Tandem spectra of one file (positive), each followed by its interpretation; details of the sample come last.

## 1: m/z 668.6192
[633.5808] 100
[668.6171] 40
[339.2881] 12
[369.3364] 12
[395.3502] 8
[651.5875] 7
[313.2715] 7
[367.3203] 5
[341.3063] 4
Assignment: Ion C41H82NO5+, likely [M+NH4]+ of C41H78O5; structure open. tR 8.8 min.
Assigned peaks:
  339.2881 = C21H39O3+
  367.3203 = C23H43O3+
  369.3364 = C23H45O3+
  395.3502 = C25H47O3+
  633.5808 = C41H77O4+
  668.6171 = C41H82NO5+ (precursor)

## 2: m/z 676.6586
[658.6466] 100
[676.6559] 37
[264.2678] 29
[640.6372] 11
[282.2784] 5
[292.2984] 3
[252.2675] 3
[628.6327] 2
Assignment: The ion is C44H86NO3+. tR 8.8 min.
Assigned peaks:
  264.2678 = C18H34N+
  282.2784 = C18H36NO+
  640.6372 = C44H82NO+
  658.6466 = C44H84NO2+
  676.6559 = C44H86NO3+ (precursor)

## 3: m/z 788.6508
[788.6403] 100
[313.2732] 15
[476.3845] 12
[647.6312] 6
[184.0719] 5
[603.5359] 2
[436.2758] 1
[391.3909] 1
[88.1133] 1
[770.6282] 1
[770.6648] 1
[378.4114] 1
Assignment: The ion is C45H91NO7P+. Class: Glycerophospholipids. tR 9.0 min.
Assigned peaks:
  184.0719 = C9H12O4+•
  313.2732 = C19H37O3+
  391.3909 = C27H51O+
  476.3845 = C26H55NO4P+
  647.6312 = C43H83O3+

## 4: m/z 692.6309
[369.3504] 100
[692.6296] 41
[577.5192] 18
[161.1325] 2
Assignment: Lipid: CE 20:3 (C47H78O2, [M+NH4]+). tR 10.8 min.
Assigned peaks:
  369.3504 = C27H45+
  577.5192 = C40H67NO+•
  692.6296 = C47H82NO2+ (precursor)

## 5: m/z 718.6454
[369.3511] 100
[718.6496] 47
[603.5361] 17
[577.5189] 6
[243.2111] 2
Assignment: cholesteryl ester; CE 22:4; C49H80O2; [M+NH4]+. tR 10.8 min.
Assigned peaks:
  369.3511 = C27H45+
  603.5361 = C42H69NO+•
  718.6496 = C49H84NO2+ (precursor)

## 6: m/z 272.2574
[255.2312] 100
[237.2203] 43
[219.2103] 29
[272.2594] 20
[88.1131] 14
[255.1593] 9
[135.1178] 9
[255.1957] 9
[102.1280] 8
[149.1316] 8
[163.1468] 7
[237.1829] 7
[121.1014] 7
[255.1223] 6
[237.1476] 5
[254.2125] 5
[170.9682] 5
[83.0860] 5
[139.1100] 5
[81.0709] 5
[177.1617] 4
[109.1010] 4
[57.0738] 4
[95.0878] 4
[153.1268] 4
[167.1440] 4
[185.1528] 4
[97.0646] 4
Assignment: The ion is C16H34NO2+. tR 16.5 min.
Assigned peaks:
  83.0860 = C6H11+
  109.1010 = C8H13+
  121.1014 = C9H13+
  149.1316 = C11H17+
  219.2103 = C16H27+
  237.2203 = C16H29O+
  255.2312 = C16H31O2+
  272.2594 = C16H34NO2+ (precursor)

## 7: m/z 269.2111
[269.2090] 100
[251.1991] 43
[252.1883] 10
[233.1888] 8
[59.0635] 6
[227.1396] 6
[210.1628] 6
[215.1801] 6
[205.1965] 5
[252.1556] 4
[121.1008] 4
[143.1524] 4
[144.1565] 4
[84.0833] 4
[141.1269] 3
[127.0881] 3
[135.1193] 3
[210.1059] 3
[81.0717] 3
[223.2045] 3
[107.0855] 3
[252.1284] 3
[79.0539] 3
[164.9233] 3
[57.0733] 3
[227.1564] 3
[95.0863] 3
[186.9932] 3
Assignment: The ion is C16H29O3+. tR 18.0 min.
Assigned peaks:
  79.0539 = C6H7+
  95.0863 = C7H11+
  107.0855 = C8H11+
  121.1008 = C9H13+
  141.1269 = C9H17O+
  215.1801 = C16H23+
  223.2045 = C15H27O+
  233.1888 = C16H25O+
  251.1991 = C16H27O2+
  269.2090 = C16H29O3+ (precursor)
Ranked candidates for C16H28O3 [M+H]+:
  NP45, CC1(C)CCCC2(C)C1CCC(C)(O)C2CC(=O)O 0.37
  2-heptyl-6-hydroxy-2,3,6,7,8,9-hexahydrooxecin-10-one, CCCCCCCC1CC=CC(O)CCCC(=O)O1 0.08
  something else 0.55

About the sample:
Organism: Homo sapiens
Study design: Glioblastoma stem-like cells (GSC 8-11) were transduced with lentiviral shRNA against ACADM (two hairpins) or a scrambled control to see how lipid levels change when ACADM is knocked down. Each sample was split into four replicates for lipidomics.
This injection: genotype: scrambled shRNA control; material: cultured cells; strain: GSC 8-11
Dataset: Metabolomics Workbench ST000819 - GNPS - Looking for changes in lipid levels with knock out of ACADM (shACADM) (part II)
